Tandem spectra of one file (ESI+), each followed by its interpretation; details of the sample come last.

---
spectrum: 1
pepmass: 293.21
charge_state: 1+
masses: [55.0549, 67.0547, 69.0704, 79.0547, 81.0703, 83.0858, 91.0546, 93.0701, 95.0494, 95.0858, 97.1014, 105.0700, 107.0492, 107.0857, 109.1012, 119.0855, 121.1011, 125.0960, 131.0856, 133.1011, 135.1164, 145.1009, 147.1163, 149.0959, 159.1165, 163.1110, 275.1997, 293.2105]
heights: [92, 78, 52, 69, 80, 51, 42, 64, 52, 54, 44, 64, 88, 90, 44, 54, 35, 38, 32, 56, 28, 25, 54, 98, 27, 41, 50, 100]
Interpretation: Lipid FA 18:3;O2 (C18H30O4, [M+H-H2O]+), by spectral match. Only the carbons, unsaturation and extra oxygens of the chain are known. Belongs to fatty acid. Retention 5.8 min.
Peaks: 55.0549: C4H7+; 67.0547: C5H7+; 69.0704: C5H9+; 79.0547: C6H7+; 81.0703: C6H9+; 83.0858: C6H11+; 91.0546: C7H7+; 93.0701: C7H9+; 95.0494: C6H7O+; 95.0858: C7H11+; 97.1014: C7H13+; 105.0700: C8H9+; 107.0492: C7H7O+; 107.0857: C8H11+; 109.1012: C8H13+; 119.0855: C9H11+; 125.0960: C8H13O+; 131.0856: C10H11+; 145.1009: C11H13+; 147.1163: C11H15+; 149.0959: C10H13O+; 159.1165: C12H15+; 275.1997: C18H27O2+ (loss of H2O); 293.2105: precursor

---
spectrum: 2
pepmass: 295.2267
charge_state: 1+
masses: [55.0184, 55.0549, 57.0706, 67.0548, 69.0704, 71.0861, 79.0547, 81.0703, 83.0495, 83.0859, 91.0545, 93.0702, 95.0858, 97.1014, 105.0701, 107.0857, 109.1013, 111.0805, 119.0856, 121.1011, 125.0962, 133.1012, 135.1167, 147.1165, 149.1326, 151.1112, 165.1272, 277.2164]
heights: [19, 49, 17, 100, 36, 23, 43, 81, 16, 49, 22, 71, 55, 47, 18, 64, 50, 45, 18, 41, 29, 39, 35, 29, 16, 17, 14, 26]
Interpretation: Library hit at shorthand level: FA 18:3;O | C18H30O3 | [M+H]+. (fatty acid). Retention 5.8 min.
Peaks: 55.0549: C4H7+; 57.0706: C4H9+; 67.0548: C5H7+; 69.0704: C5H9+; 71.0861: C5H11+; 79.0547: C6H7+; 81.0703: C6H9+; 83.0495: C5H7O+; 83.0859: C6H11+; 91.0545: C7H7+; 93.0702: C7H9+; 95.0858: C7H11+; 97.1014: C7H13+; 105.0701: C8H9+; 107.0857: C8H11+; 109.1013: C8H13+; 119.0856: C9H11+; 125.0962: C8H13O+; 147.1165: C11H15+; 149.1326: C11H17+; 151.1112: C10H15O+; 165.1272: C11H17O+; 277.2164: C18H29O2+ (loss of H2O)

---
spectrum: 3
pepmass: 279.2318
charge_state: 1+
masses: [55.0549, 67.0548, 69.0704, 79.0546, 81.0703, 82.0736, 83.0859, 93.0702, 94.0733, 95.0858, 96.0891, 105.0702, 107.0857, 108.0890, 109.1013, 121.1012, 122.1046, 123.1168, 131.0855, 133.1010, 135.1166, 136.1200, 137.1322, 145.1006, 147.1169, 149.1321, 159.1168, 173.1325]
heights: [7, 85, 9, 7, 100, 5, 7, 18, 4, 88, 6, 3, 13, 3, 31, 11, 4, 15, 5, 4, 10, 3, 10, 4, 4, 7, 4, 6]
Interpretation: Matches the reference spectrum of FA 18:2;O: C18H32O3, ion [M+H-H2O]+. (fatty acid). Retention 5.8 min.
Peaks: 55.0549: C4H7+; 67.0548: C5H7+; 69.0704: C5H9+; 79.0546: C6H7+; 81.0703: C6H9+; 83.0859: C6H11+; 93.0702: C7H9+; 95.0858: C7H11+; 105.0702: C8H9+; 107.0857: C8H11+; 109.1013: C8H13+; 123.1168: C9H15+; 131.0855: C10H11+; 137.1322: C10H17+; 145.1006: C11H13+; 147.1169: C11H15+; 149.1321: C11H17+

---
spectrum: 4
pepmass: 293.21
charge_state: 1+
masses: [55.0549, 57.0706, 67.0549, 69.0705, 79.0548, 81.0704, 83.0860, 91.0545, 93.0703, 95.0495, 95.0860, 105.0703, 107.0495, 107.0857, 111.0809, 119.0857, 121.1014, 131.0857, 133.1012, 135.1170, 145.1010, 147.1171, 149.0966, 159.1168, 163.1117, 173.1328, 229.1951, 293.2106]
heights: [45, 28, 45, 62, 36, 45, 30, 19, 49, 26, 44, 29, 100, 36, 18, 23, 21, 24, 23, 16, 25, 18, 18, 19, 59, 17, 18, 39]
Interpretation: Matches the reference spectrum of FA 18:3;O2: C18H30O4, ion [M+H-H2O]+. Belongs to fatty acid. Retention 5.8 min.
Peaks: 55.0549: C4H7+; 57.0706: C4H9+; 67.0549: C5H7+; 69.0705: C5H9+; 79.0548: C6H7+; 81.0704: C6H9+; 83.0860: C6H11+; 91.0545: C7H7+; 93.0703: C7H9+; 95.0495: C6H7O+; 95.0860: C7H11+; 105.0703: C8H9+; 107.0495: C7H7O+; 107.0857: C8H11+; 119.0857: C9H11+; 131.0857: C10H11+; 145.1010: C11H13+; 147.1171: C11H15+; 149.0966: C10H13O+; 159.1168: C12H15+; 163.1117: C11H15O+; 173.1328: C13H17+; 229.1951: C17H25+ (loss of CH2O2 + H2O); 293.2106: precursor

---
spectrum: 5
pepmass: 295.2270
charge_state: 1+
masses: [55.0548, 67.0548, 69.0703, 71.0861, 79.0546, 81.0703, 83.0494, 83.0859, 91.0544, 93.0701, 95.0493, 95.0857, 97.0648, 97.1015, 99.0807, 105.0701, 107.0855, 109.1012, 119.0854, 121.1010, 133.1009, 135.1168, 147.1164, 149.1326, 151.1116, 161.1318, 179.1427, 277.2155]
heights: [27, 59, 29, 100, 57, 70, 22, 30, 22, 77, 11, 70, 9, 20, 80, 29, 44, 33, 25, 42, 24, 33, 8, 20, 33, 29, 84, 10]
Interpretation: FA 18:3;O, C18H30O3, [M+H]+ (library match). Class: fatty acid. Retention 5.9 min.
Peaks: 55.0548: C4H7+; 67.0548: C5H7+; 69.0703: C5H9+; 71.0861: C5H11+; 79.0546: C6H7+; 81.0703: C6H9+; 83.0494: C5H7O+; 83.0859: C6H11+; 91.0544: C7H7+; 93.0701: C7H9+; 95.0493: C6H7O+; 95.0857: C7H11+; 97.0648: C6H9O+; 97.1015: C7H13+; 99.0807: C6H11O+; 105.0701: C8H9+; 107.0855: C8H11+; 109.1012: C8H13+; 119.0854: C9H11+; 147.1164: C11H15+; 149.1326: C11H17+; 151.1116: C10H15O+; 161.1318: C12H17+; 179.1427: C12H19O+; 277.2155: C18H29O2+ (loss of H2O)

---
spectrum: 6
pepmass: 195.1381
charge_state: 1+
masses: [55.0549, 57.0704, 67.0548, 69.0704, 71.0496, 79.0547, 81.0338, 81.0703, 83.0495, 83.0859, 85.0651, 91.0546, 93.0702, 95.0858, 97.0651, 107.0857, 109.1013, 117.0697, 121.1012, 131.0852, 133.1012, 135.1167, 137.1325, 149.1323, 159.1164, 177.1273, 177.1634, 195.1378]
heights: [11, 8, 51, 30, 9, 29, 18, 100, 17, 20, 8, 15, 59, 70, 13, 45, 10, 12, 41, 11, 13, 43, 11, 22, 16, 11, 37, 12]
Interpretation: FA 12:3, C12H18O2, [M+H]+ (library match). The chain is known only by its carbons and double bonds. Class: fatty acid. Retention 5.9 min.
Peaks: 55.0549: C4H7+; 67.0548: C5H7+; 69.0704: C5H9+; 79.0547: C6H7+; 81.0703: C6H9+; 83.0495: C5H7O+; 83.0859: C6H11+; 93.0702: C7H9+; 95.0858: C7H11+; 107.0857: C8H11+ (loss of C4H8O2); 109.1013: C8H13+ (loss of C4H6O2); 137.1325: C10H17+ (loss of C2H2O2); 149.1323: C11H17+ (loss of CH2O2); 159.1164: C12H15+ (loss of 2 H2O); 177.1273: C12H17O+ (loss of H2O); 195.1378: precursor

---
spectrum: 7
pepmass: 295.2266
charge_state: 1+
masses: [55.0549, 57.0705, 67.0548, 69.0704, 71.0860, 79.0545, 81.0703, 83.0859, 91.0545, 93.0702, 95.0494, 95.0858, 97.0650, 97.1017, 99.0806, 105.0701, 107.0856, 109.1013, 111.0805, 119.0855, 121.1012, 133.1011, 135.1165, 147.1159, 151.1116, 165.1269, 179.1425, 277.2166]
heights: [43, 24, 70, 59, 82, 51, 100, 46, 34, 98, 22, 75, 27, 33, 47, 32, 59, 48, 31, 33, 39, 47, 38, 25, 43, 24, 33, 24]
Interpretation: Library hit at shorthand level: FA 18:3;O | C18H30O3 | [M+H]+. Belongs to fatty acid. Retention 5.9 min.
Peaks: 55.0549: C4H7+; 57.0705: C4H9+; 67.0548: C5H7+; 69.0704: C5H9+; 71.0860: C5H11+; 79.0545: C6H7+; 81.0703: C6H9+; 83.0859: C6H11+; 91.0545: C7H7+; 93.0702: C7H9+; 95.0494: C6H7O+; 95.0858: C7H11+; 97.0650: C6H9O+; 97.1017: C7H13+; 99.0806: C6H11O+; 105.0701: C8H9+; 107.0856: C8H11+; 109.1013: C8H13+; 119.0855: C9H11+; 151.1116: C10H15O+; 165.1269: C11H17O+; 179.1425: C12H19O+; 277.2166: C18H29O2+ (loss of H2O)

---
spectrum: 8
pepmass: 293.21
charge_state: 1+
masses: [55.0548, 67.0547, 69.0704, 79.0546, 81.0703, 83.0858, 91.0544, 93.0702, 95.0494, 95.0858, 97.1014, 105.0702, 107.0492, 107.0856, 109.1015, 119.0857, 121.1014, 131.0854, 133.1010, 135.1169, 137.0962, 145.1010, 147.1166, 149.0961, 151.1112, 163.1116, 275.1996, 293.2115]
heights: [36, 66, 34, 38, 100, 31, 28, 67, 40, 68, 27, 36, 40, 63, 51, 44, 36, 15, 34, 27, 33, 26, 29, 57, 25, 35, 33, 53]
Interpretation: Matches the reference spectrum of FA 18:3;O2: C18H30O4, ion [M+H-H2O]+. Class: fatty acid. Retention 5.9 min.
Peaks: 55.0548: C4H7+; 67.0547: C5H7+; 69.0704: C5H9+; 79.0546: C6H7+; 81.0703: C6H9+; 83.0858: C6H11+; 91.0544: C7H7+; 93.0702: C7H9+; 95.0494: C6H7O+; 95.0858: C7H11+; 97.1014: C7H13+; 105.0702: C8H9+; 107.0492: C7H7O+; 107.0856: C8H11+; 109.1015: C8H13+; 119.0857: C9H11+; 131.0854: C10H11+; 137.0962: C9H13O+; 145.1010: C11H13+; 147.1166: C11H15+; 149.0961: C10H13O+; 151.1112: C10H15O+; 163.1116: C11H15O+; 293.2115: precursor

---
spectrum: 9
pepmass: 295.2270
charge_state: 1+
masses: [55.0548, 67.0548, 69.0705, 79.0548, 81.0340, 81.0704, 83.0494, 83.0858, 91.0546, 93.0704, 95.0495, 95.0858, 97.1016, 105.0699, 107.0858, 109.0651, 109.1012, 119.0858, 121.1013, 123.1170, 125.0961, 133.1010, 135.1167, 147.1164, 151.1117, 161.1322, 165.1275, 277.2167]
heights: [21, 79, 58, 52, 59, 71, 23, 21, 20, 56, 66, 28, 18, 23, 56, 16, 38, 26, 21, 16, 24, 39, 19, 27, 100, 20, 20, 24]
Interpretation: C18H30O3, seen as [M+H]+: FA 18:3;O. Only the carbons, unsaturation and extra oxygens of the chain are known. Compound class: fatty acid. Retention 6.0 min.
Peaks: 55.0548: C4H7+; 67.0548: C5H7+; 69.0705: C5H9+; 79.0548: C6H7+; 81.0340: C5H5O+; 81.0704: C6H9+; 83.0494: C5H7O+; 83.0858: C6H11+; 91.0546: C7H7+; 93.0704: C7H9+; 95.0495: C6H7O+; 95.0858: C7H11+; 97.1016: C7H13+; 105.0699: C8H9+; 107.0858: C8H11+; 109.0651: C7H9O+; 109.1012: C8H13+; 119.0858: C9H11+; 123.1170: C9H15+; 125.0961: C8H13O+; 147.1164: C11H15+; 151.1117: C10H15O+; 161.1322: C12H17+; 165.1275: C11H17O+; 277.2167: C18H29O2+ (loss of H2O)

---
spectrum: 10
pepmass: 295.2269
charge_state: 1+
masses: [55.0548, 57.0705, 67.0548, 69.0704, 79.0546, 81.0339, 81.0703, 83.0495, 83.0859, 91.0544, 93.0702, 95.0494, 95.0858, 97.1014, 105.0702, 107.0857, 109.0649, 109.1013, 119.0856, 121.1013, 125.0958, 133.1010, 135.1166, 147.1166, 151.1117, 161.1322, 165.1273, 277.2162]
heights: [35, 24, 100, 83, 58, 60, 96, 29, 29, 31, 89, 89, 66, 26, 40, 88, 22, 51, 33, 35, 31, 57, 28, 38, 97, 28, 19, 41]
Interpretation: Lipid FA 18:3;O (C18H30O3, [M+H]+), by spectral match. Compound class: fatty acid. Retention 6.0 min.
Peaks: 55.0548: C4H7+; 57.0705: C4H9+; 67.0548: C5H7+; 69.0704: C5H9+; 79.0546: C6H7+; 81.0339: C5H5O+; 81.0703: C6H9+; 83.0495: C5H7O+; 83.0859: C6H11+; 91.0544: C7H7+; 93.0702: C7H9+; 95.0494: C6H7O+; 95.0858: C7H11+; 97.1014: C7H13+; 105.0702: C8H9+; 107.0857: C8H11+; 109.0649: C7H9O+; 109.1013: C8H13+; 119.0856: C9H11+; 125.0958: C8H13O+; 147.1166: C11H15+; 151.1117: C10H15O+; 161.1322: C12H17+; 165.1273: C11H17O+; 277.2162: C18H29O2+ (loss of H2O)

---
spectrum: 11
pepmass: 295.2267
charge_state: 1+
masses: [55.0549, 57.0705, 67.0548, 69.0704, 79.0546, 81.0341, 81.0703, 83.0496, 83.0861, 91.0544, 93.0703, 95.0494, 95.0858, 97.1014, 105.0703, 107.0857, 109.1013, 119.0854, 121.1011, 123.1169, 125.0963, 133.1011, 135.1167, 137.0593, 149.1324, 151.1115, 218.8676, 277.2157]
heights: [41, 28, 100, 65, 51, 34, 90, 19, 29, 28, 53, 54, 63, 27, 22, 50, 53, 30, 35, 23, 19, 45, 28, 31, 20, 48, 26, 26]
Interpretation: FA 18:3;O, C18H30O3, [M+H]+ (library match). The places of the oxygens and of any double bond are not determined. Class: fatty acid. Retention 6.1 min.
Peaks: 55.0549: C4H7+; 57.0705: C4H9+; 67.0548: C5H7+; 69.0704: C5H9+; 79.0546: C6H7+; 81.0341: C5H5O+; 81.0703: C6H9+; 83.0496: C5H7O+; 83.0861: C6H11+; 91.0544: C7H7+; 93.0703: C7H9+; 95.0494: C6H7O+; 95.0858: C7H11+; 97.1014: C7H13+; 105.0703: C8H9+; 107.0857: C8H11+; 109.1013: C8H13+; 119.0854: C9H11+; 123.1169: C9H15+; 125.0963: C8H13O+; 149.1324: C11H17+; 151.1115: C10H15O+; 277.2157: C18H29O2+ (loss of H2O)

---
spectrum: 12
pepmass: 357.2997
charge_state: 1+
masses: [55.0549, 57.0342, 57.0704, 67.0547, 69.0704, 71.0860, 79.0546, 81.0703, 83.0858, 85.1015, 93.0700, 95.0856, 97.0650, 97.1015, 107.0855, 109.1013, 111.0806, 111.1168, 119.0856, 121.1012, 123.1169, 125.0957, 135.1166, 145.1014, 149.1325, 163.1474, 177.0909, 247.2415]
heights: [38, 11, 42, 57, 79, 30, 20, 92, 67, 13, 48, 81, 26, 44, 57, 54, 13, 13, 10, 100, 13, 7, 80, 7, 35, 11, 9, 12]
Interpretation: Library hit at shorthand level: MG 18:1 | C21H40O4 | [M+H]+. Double-bond position and branching are not determined. Class: monoacylglycerol. Retention 6.1 min.
Peaks: 55.0549: C4H7+; 57.0704: C4H9+; 67.0547: C5H7+; 69.0704: C5H9+; 71.0860: C5H11+; 79.0546: C6H7+; 81.0703: C6H9+; 83.0858: C6H11+; 85.1015: C6H13+; 93.0700: C7H9+; 95.0856: C7H11+; 97.0650: C6H9O+; 97.1015: C7H13+; 107.0855: C8H11+; 109.1013: C8H13+; 111.0806: C7H11O+; 111.1168: C8H15+; 119.0856: C9H11+; 123.1169: C9H15+; 149.1325: C11H17+

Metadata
Organism: Euphorbiaceae
MS platform: Q-Exactive Plus
Preparation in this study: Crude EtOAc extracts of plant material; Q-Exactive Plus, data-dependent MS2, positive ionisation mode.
Material: plant crude extract
Method: Q-Exactive Plus, ddMS2, positive mode
Setting: New Caledonia
Extract: ethyl acetate
Data set: New Caledonian Euphorbiaceae part1
Repository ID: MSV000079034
